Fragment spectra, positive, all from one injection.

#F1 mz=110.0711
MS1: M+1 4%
56.0497[100] <C3H6N+>
83.0591[66] <C4H7N2+>
93.0489[49]
81.0454[40] <C4H5N2+>
82.0530[36]
66.0321[34]
110.0715[11] <C5H8N3+ (precursor)>
69.0472[9]
54.0346[7] <C3H4N+>
42.0333[4] <C2H4N+>
55.0412[4]
67.0385[4]
43.0414[2]
67.0454[2]
Annotation: The ion is C5H8N3+. Possibly formed in the source. tR 6.7 min.

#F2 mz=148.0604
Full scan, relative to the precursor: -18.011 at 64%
84.0430[100] <C4H6NO+>
56.0487[25] <C3H6N+>
41.0380[10] <C3H5+>
85.0275[2] <C4H5O2+>
102.0555[1] <C4H8NO2+>
Annotation: glutamic acid, C5H9NO4, [M+H]+, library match (level 2). SMILES NC(CCC(=O)O)C(=O)O. tR 6.7 min.

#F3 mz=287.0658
242.0456[100] <C8H13NNaO4S+>
70.0656[50] <C4H8N+>
100.0720[50]
Annotation: C9H16N2NaO5S+; most likely C9H16N2O5S as [M+Na]+. No structure assigned. Likely class: Carboxylic acids and derivatives. This ion alone may not settle the call. tR 6.6 min.

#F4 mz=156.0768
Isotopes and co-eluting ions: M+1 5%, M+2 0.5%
110.0700[100] <C5H8N3+ histidine immonium>
83.0591[80] <C4H7N2+ (*Cc1cnc[nH]1)>
93.0435[48] <C5H5N2+>
82.0517[18]
56.0497[13] <C3H6N+>
81.0429[9]
95.0576[8]
68.0478[5]
66.0344[3]
54.0336[1]
41.0371[1]
111.0541[1] <C5H7N2O+>
Annotation: [M+H]+ of histidine (C6H9N3O2); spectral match. NC(Cc1cnc[nH]1)C(=O)O. tR 6.7 min.

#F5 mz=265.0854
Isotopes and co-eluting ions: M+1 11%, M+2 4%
56.0497[100] <C3H6N+>
122.0730[99]
88.0167[76]
134.0276[66] <C4H8NO2S+>
88.0259[45]
81.0454[25] <C4H5N2+>
144.0490[25] <C6H10NOS+>
84.0416[19]
130.0507[19] <C5H8NO3+>
160.0364[19]
42.0333[13] <C2H4N+>
72.0389[13]
88.0417[13]
114.0355[13] <C5H8NS+>
160.0471[13]
90.0333[6]
98.0538[6]
102.0526[6]
136.0426[6] <C4H10NO2S+>
144.0658[6] <C6H10NO3+>
223.0821[6]
Annotation: C9H17N2O5S+; most likely C9H16N2O5S as [M+H]+. No structure assigned. Likely class: Carboxylic acids and derivatives. tR 6.6 min.
Candidates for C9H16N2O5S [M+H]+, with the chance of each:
28% N-Acetylcystathionine, CC(=O)NC(CSCCC(N)C(=O)O)C(=O)O
72% other

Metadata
Sample origin: Homo sapiens
MS platform: ABI Sciex 6600 TripleTOF
Sample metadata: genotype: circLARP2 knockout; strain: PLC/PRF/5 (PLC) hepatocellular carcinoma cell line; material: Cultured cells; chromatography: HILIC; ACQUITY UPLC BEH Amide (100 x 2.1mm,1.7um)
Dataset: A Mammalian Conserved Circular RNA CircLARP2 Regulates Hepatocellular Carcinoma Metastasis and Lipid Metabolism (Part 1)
